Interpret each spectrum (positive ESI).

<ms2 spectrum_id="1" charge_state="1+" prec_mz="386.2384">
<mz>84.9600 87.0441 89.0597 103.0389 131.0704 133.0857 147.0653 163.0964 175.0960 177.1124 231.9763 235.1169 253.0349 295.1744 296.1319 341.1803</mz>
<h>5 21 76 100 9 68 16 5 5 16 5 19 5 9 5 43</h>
<ion>"" "C4H7O2+" "C4H9O2+" "C4H7O3+" "C6H11O3+" "C6H13O3+" "C6H11O4+" "C7H15O4+" "C8H15O4+" "C8H17O4+" "" "" "" "C13H27O7+ (loss of C3H9NO2)" "" "C14H29O9+ (loss of C2H7N)"</ion>
</ms2>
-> Likely formula C16H32O9 ([M+NH4]+, ion C16H36NO9+). (p = 0.95). Retention 2.3 min.
Possible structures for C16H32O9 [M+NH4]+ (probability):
  0.14 CCOC(=O)COCCOCCOCCOCCOCCOCCO
  0.86 none of these

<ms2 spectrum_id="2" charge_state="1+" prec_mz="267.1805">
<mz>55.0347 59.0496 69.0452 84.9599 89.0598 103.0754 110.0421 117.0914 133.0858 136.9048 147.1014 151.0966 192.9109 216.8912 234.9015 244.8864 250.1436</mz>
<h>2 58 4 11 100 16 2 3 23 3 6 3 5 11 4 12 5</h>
<ion>"" "C3H7O+" "" "" "C4H9O2+" "C5H11O2+" "" "" "C6H13O3+" "" "C7H15O3+" "" "" "" "" "" ""</ion>
</ms2>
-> Likely formula C12H26O6 ([M+H]+, ion C12H27O6+). (p = 0.96). Retention 2.4 min.
Possible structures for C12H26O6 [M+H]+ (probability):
  0.08 CC(O)COCCOCCOCCOCC(C)O
  0.05 CC(CO)OCCOCCOCCOC(C)CO
  0.05 OCCCOCCOCCOCCOCCCO
  0.04 CC(CO)OCC(C)OCCOCCOCCO (in silico)
  0.03 CC(O)COC(C)COCCOCCOCCO (in silico)
  0.75 none of these

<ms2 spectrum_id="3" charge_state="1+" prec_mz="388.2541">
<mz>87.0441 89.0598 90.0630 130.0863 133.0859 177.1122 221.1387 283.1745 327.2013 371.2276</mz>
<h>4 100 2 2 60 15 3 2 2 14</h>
<ion>"" "C4H9O2+ (*CCOCCO)" "" "" "C6H13O3+ (*CCOCCOCCO)" "C8H17O4+ (*CCOCCOCCOCCO)" "" "" "" "C16H35O9+ (loss of NH3)"</ion>
</ms2>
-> C16H34O9, seen as [M+NH4]+; assigned to Octaethylene glycol, OCCOCCOCCOCCOCCOCCOCCOCCO. Likely class: Organooxygen compounds. (p = 0.90). Retention 2.5 min.
Possible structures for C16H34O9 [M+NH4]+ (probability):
  0.90 Octaethylene glycol, OCCOCCOCCOCCOCCOCCOCCOCCO
  0.10 none of these

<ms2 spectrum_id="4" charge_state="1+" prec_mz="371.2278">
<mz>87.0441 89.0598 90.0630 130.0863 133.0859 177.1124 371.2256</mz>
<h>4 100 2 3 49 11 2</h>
<ion>"" "C4H9O2+ (*CCOCCO)" "" "" "C6H13O3+ (*CCOCCOCCO)" "C8H17O4+ (*CCOCCOCCOCCO)" "precursor"</ion>
</ms2>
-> C16H34O9, seen as [M+H]+; assigned to Octaethylene glycol, OCCOCCOCCOCCOCCOCCOCCOCCO. Likely class: Organooxygen compounds. (p = 0.92). Retention 2.5 min.
Possible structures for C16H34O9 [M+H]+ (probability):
  0.92 Octaethylene glycol, OCCOCCOCCOCCOCCOCCOCCOCCO
  0.08 none of these

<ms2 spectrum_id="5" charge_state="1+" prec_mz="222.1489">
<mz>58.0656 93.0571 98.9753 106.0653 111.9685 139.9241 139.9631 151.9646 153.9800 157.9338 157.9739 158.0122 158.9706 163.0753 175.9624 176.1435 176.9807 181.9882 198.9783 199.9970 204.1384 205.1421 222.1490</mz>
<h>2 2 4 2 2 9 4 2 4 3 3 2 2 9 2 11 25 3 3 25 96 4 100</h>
<ion>"" "" "" "" "" "" "" "" "" "" "" "" "" "C10H11O2+ (loss of C3H9N)" "" "C12H18N+ (loss of CH2O2)" "" "" "" "" "C13H18NO+ (loss of H2O)" "" "precursor"</ion>
</ms2>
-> Ion formula C13H20NO2+; adduct and structure open. (p = 0.93). Retention 2.5 min.

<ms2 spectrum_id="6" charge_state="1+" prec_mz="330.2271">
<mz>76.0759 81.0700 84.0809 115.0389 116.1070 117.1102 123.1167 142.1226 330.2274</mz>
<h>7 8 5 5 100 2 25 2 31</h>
<ion>"C3H10NO+" "C6H9+" "C5H10N+" "C5H7O3+" "C6H14NO+" "" "C9H15+" "" "precursor"</ion>
</ms2>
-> Likely formula C17H31NO5 ([M+H]+, ion C17H32NO5+). Likely class: Fatty Acyls. (p = 0.97). Retention 2.6 min.
Possible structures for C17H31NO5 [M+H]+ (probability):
  0.09 COCCN1C(C)(C)CC(OC(=O)CCCC(=O)O)CC1(C)C (in silico)
  0.06 COCCN1C(C)(C)CC(OC(=O)CCC(=O)OC)CC1(C)C (in silico)
  0.85 none of these

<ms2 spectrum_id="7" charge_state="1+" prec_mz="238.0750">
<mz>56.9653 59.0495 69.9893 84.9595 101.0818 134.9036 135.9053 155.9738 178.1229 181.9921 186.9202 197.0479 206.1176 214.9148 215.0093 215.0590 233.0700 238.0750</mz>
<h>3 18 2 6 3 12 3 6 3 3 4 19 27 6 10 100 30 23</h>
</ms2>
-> Not annotated. Retention 2.6 min.

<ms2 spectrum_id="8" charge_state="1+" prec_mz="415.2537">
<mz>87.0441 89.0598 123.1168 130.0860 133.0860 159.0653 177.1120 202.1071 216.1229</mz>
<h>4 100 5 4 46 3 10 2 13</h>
<ion>"C4H7O2+" "C4H9O2+ (*CCOCCO)" "C9H15+" "" "C6H13O3+ (*CCOCCOCCO)" "" "C8H17O4+ (*CCOCCOCCOCCO)" "" ""</ion>
</ms2>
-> C18H38O10, seen as [M+H]+; assigned to Nonaethylene glycol, OCCOCCOCCOCCOCCOCCOCCOCCOCCO. Likely class: Organooxygen compounds. (p = 0.91). Retention 2.6 min.
Possible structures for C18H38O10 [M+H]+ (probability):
  0.91 Nonaethylene glycol, OCCOCCOCCOCCOCCOCCOCCOCCOCCO
  0.09 none of these

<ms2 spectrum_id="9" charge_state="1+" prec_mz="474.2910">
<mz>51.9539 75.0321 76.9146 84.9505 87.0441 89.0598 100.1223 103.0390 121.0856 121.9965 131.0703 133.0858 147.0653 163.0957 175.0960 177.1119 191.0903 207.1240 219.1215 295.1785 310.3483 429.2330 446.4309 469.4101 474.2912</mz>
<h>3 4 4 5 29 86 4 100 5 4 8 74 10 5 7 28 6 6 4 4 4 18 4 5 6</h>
<ion>"" "" "" "" "C4H7O2+" "C4H9O2+" "" "C4H7O3+" "C5H13O3+" "" "C6H11O3+" "C6H13O3+" "C6H11O4+" "C7H15O4+" "C8H15O4+" "C8H17O4+" "" "" "" "" "" "C18H37O11+ (loss of C2H7N)" "" "" "precursor"</ion>
</ms2>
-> Likely formula C20H40O11 ([M+NH4]+, ion C20H44NO11+). (p = 0.97). Retention 2.7 min.
Possible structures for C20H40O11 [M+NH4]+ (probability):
  0.19 CCOC(=O)COCCOCCOCCOCCOCCOCCOCCOCCO (in silico)
  0.81 none of these

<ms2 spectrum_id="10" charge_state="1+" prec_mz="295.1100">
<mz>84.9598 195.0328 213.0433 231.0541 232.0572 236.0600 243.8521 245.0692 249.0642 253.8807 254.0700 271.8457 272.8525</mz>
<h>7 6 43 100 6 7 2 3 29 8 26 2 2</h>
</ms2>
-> Unassigned. Retention 2.7 min.

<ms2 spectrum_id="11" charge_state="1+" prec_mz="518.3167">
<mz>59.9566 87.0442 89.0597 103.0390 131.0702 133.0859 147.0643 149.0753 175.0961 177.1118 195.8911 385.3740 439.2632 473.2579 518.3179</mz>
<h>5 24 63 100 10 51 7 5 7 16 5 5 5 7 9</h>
<ion>"" "C4H7O2+" "C4H9O2+" "C4H7O3+" "C6H11O3+" "C6H13O3+" "C6H11O4+" "" "C8H15O4+" "C8H17O4+" "" "" "" "C20H41O12+ (loss of C2H7N)" "precursor"</ion>
</ms2>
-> Likely formula C22H44O12 ([M+NH4]+, ion C22H48NO12+). Likely class: Carboxylic acids and derivatives. (p = 0.92). Retention 2.8 min.
Possible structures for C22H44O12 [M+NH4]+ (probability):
  0.20 CCOC(=O)COCCOCCOCCOCCOCCOCCOCCOCCOCCO (in silico)
  0.03 COC(=O)CCOCCOCCOCCOCCOCCOCCOCCOCCOCCO
  0.77 none of these

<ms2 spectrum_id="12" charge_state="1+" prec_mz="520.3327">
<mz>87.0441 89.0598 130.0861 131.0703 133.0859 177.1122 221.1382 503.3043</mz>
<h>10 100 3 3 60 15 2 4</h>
<ion>"C4H7O2+" "C4H9O2+ (*CCOCCO)" "" "C6H11O3+" "C6H13O3+ (*CCOCCOCCO)" "C8H17O4+ (*CCOCCOCCOCCO)" "C10H21O5+ (*CCOCCOCCOCCOCCO)" ""</ion>
</ms2>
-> Putatively undecaethylene glycol (C22H46O12, [M+NH4]+): OCCOCCOCCOCCOCCOCCOCCOCCOCCOCCOCCO. Compound class: Organooxygen compounds. Retention 2.9 min.

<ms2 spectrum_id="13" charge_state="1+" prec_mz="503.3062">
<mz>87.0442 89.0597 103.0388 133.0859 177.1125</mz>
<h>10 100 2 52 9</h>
<ion>"C4H7O2+" "C4H9O2+ (*CCOCCO)" "" "C6H13O3+ (*CCOCCOCCO)" "C8H17O4+ (*CCOCCOCCOCCO)"</ion>
</ms2>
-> Level 2: undecaethylene glycol | C22H46O12 | [M+H]+ | C(COCCO)OCCOCCOCCOCCOCCOCCOCCOCCOCCO. Retention 2.9 min.

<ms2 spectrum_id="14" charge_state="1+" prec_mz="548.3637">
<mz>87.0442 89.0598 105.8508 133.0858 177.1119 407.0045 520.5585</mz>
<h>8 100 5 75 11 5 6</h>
<ion>"C4H7O2+" "C4H9O2+" "" "C6H13O3+" "C8H17O4+" "" ""</ion>
</ms2>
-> Likely formula C24H50O12 ([M+NH4]+, ion C24H54NO12+). Likely class: Organooxygen compounds. (p = 0.93). Retention 2.9 min.
Possible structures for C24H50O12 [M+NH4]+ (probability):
  0.13 CCOCCOCCOCCOCCOCCOCCOCCOCCOCCOCCOCCO (in silico)
  0.87 none of these

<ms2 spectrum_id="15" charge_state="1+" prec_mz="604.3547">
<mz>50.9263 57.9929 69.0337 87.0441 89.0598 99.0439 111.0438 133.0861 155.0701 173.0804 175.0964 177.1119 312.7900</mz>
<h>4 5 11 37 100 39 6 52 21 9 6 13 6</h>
<ion>"" "" "C4H5O+" "C4H7O2+" "C4H9O2+" "C5H7O2+" "C6H7O2+" "C6H13O3+" "C8H11O3+" "C8H13O4+" "C8H15O4+" "C8H17O4+" ""</ion>
</ms2>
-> Likely formula C26H50O14 ([M+NH4]+, ion C26H54NO14+). (p = 0.91). Retention 2.9 min.
Possible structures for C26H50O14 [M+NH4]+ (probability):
  0.11 OCCOCCOCCOCCOCCOC1COC2C(OCCOCCOCCOCCOCCO)COC12 (in silico)
  0.04 OCCOCCOCCOCCOCCOCCOC1COC2C(OCCOCCOCCOCCO)COC12 (in silico)
  0.85 none of these

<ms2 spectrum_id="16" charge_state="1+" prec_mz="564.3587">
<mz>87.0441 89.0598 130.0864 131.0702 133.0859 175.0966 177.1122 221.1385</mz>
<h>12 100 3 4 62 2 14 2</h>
<ion>"C4H7O2+" "C4H9O2+ (*CCOCCO)" "" "C6H11O3+" "C6H13O3+ (*CCOCCOCCO)" "C8H15O4+" "C8H17O4+ (*CCOCCOCCOCCO)" "C10H21O5+ (*CCOCCOCCOCCOCCO)"</ion>
</ms2>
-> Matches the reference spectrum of dodecaethylene glycol. Formula C24H50O13, ion [M+NH4]+, structure OCCOCCOCCOCCOCCOCCOCCOCCOCCOCCOCCOCCO. Stereochemistry is not determined. Retention 3.0 min.

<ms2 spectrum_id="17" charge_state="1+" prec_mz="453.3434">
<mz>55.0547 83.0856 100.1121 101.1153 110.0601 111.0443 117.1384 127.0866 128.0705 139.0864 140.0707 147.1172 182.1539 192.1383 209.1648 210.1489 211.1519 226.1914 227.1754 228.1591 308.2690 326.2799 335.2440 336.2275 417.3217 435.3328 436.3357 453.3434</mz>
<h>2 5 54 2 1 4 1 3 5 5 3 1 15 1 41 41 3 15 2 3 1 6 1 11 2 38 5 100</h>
<ion>"C4H7+" "C6H11+" "C6H14N+" "" "" "C6H7O2+" "" "C6H11N2O+" "C6H10NO2+" "C7H11N2O+" "C7H10NO2+" "" "C11H20NO+" "" "C12H21N2O+" "C12H20NO2+" "" "C12H24N3O+" "C12H23N2O2+" "C12H22NO3+" "" "C18H36N3O2+" "" "C18H30N3O3+" "" "C24H43N4O3+ (loss of H2O)" "" "precursor"</ion>
</ms2>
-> Ion formula C24H45N4O4+; adduct and structure open. (p = 1.00). Retention 3.0 min.

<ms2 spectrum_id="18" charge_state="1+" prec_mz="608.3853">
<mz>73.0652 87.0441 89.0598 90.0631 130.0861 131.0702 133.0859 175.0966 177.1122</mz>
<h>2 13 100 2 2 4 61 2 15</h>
<ion>"C4H9O+" "C4H7O2+" "C4H9O2+" "" "" "" "C6H13O3+" "" "C8H17O4+"</ion>
</ms2>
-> Tentative: HO-PEG13-OH (C26H54O14, [M+NH4]+), OCCOCCOCCOCCOCCOCCOCCOCCOCCOCCOCCOCCOCCO, or a close isomer. Retention 3.0 min.

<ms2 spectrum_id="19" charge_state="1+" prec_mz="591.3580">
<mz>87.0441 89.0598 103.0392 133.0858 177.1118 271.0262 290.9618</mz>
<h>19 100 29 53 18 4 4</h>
<ion>"C4H7O2+" "C4H9O2+ (*CCOCCO)" "C4H7O3+" "C6H13O3+ (*CCOCCOCCO)" "C8H17O4+ (*CCOCCOCCOCCO)" "" ""</ion>
</ms2>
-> C26H54O14, seen as [M+H]+; assigned to HO-PEG13-OH, OCCOCCOCCOCCOCCOCCOCCOCCOCCOCCOCCOCCOCCO. Likely class: Organooxygen compounds. (p = 0.95). Retention 3.1 min.
Possible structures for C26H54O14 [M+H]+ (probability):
  0.95 HO-PEG13-OH, OCCOCCOCCOCCOCCOCCOCCOCCOCCOCCOCCOCCOCCO
  0.05 none of these

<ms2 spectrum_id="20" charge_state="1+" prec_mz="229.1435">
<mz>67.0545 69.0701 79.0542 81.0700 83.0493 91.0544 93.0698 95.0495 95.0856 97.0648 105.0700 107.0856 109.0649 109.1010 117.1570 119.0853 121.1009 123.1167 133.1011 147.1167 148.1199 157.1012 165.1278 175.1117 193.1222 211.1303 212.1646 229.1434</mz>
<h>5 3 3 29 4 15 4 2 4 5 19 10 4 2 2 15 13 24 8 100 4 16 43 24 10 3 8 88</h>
<ion>"C5H7+" "C5H9+" "C6H7+" "C6H9+" "C5H7O+" "C7H7+" "C7H9+" "C6H7O+" "C7H11+" "C6H9O+" "C8H9+" "C8H11+" "C7H9O+" "C8H13+" "" "C9H11+" "C9H13+" "C9H15+" "C10H13+ (loss of C2H8O4)" "C11H15+ (loss of CH6O4)" "" "C12H13+ (loss of H8O4)" "C11H17O+ (loss of CH2O2 + H2O)" "C12H15O+ (loss of 3 H2O)" "C12H17O2+ (loss of 2 H2O)" "" "" "precursor"</ion>
</ms2>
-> [M+H]+ of C12H20O4. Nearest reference: FA 12:2;O2; the fit is partial. Retention 3.4 min.

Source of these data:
MS platform: Q Exactive
Run type: blank
Method: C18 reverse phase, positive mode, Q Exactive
Title: ONR Primary - plasma
Tags: sleep, GNPS, plasma, metabolomics
MassIVE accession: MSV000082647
